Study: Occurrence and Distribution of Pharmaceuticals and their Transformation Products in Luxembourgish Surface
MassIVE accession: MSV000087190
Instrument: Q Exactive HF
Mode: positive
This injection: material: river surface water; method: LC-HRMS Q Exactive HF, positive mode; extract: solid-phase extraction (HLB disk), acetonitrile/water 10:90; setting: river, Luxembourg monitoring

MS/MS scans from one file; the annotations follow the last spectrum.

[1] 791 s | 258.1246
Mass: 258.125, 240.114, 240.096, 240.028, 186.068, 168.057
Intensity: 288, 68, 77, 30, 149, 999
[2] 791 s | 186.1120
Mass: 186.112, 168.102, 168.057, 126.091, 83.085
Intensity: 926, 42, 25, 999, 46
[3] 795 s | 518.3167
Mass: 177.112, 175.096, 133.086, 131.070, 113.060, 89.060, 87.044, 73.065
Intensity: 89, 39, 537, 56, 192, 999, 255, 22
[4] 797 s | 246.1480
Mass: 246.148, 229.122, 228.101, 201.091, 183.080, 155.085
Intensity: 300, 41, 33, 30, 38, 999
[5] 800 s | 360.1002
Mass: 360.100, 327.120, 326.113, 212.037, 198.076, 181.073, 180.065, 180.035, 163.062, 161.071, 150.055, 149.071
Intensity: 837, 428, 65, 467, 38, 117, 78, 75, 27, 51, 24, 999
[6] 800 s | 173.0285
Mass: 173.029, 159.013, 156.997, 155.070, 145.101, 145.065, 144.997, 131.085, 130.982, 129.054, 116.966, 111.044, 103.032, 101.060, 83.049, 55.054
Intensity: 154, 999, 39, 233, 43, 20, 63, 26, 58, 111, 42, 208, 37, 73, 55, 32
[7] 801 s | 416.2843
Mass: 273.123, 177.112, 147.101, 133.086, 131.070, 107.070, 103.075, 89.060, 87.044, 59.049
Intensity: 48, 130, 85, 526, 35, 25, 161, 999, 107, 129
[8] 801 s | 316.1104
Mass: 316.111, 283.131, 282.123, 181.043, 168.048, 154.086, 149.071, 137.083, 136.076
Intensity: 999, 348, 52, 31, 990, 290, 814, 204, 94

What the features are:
1 (258.1246): C13H21ClNO2+; most likely C13H20ClNO2 as [M+H]+. No structure assigned. Class: Benzene and substituted derivatives.
Fragment ions: m/z 168.057 C9H11ClN+ loss of C4H10O2; m/z 186.068 C9H13ClNO+ loss of C4H8O; m/z 240.114 C13H19ClNO+ loss of H2O; m/z 258.125 precursor
Chance of each structure for C13H20ClNO2 [M+H]+: 0.15 CC(NC(C)(C)CO)C(O)c1ccc(Cl)cc1; 0.13 CC(NC(C)(C)CO)C(O)c1cccc(Cl)c1; 0.72 other
2 (186.1120): C9H16NO3+; most likely C9H15NO3 as [M+H]+. No structure assigned.
Fragment ions: m/z 83.085 C6H11+; m/z 126.091 C7H12NO+ loss of C2H4O2; m/z 168.102 C9H14NO2+ loss of H2O; m/z 186.112 precursor
3 (518.3167): C22H48NO12+; most likely C22H44O12 as [M+NH4]+. No structure assigned.
Fragment ions: m/z 87.044 C4H7O2+; m/z 89.060 C4H9O2+; m/z 113.060 C6H9O2+; m/z 131.070 C6H11O3+; m/z 133.086 C6H13O3+; m/z 177.112 C8H17O4+
Chance of each structure: 0.10 COC(=O)CCOCCOCCOCCOCCOCCOCCOCCOCCOCCO as [M+NH4]+; 0.07 OCCOCCOCCOCCOCCOC=COCCOCCOCCOCCOCCO as [M+NH4]+ (in silico); 0.03 NOCCOCCOCCOCCOCCOCCOCCOCCOCCOCCOCCO as [M+H]+; 0.80 other
4 (246.1480): Composition C15H20NO2+; not identified further.
Fragment ions: m/z 155.085 C12H11+ loss of C3H9NO2; m/z 229.122 C15H17O2+ loss of NH3; m/z 246.148 precursor
5 (360.1002): Omeprazole sulfide 5-carboxylic acid, C17H17N3O4S, [M+H]+, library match (level 2). SMILES COc1ccc2[nH]c(SCc3ncc(C(=O)O)c(OC)c3C)nc2c1.
Fragment ions: m/z 149.071 C8H9N2O+; m/z 161.071 C9H9N2O+; m/z 180.065 C9H10NO3+; m/z 181.073 C9H11NO3+•; m/z 212.037 C9H10NO3S+; m/z 326.113 C17H16N3O4+ loss of H2S; m/z 327.120 C17H17N3O4+•; m/z 360.100 precursor
6 (173.0285): Unassigned.
7 (416.2843): C18H42NO9+; most likely C18H38O9 as [M+NH4]+. No structure assigned. Class: Organooxygen compounds.
Fragment ions: m/z 59.049 C3H7O+; m/z 87.044 C4H7O2+; m/z 89.060 C4H9O2+; m/z 103.075 C5H11O2+; m/z 133.086 C6H13O3+; m/z 147.101 C7H15O3+; m/z 177.112 C8H17O4+
Chance of each structure for C18H38O9 [M+NH4]+: 0.13 CC(O)COC(C)COCCOCCOCCOCCOCCOCCO (in silico); 0.05 COCCOCCOCCOCCOCCOCCOCCOCCCO; 0.05 COCCOCCOCCOCCOCCOCCOCCOCCOC; 0.03 CC(CO)OCC(C)OCCOCCOCCOCCOCCOCCO (in silico); 0.74 other
8 (316.1104): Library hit: Omeprazole 4-desmethylthioether; C16H17N3O2S; [M+H]+; COc1ccc2[nH]c(SCc3ncc(C)c(O)c3C)nc2c1. Belongs to Organoheterocyclic compounds > Benzimidazoles.
Fragment ions: m/z 136.076 C8H10NO+; m/z 137.083 C8H11NO+•; m/z 149.071 C8H9N2O+; m/z 168.048 C8H10NOS+; m/z 282.123 C16H16N3O2+ loss of H2S; m/z 283.131 C16H17N3O2+•; m/z 316.111 precursor
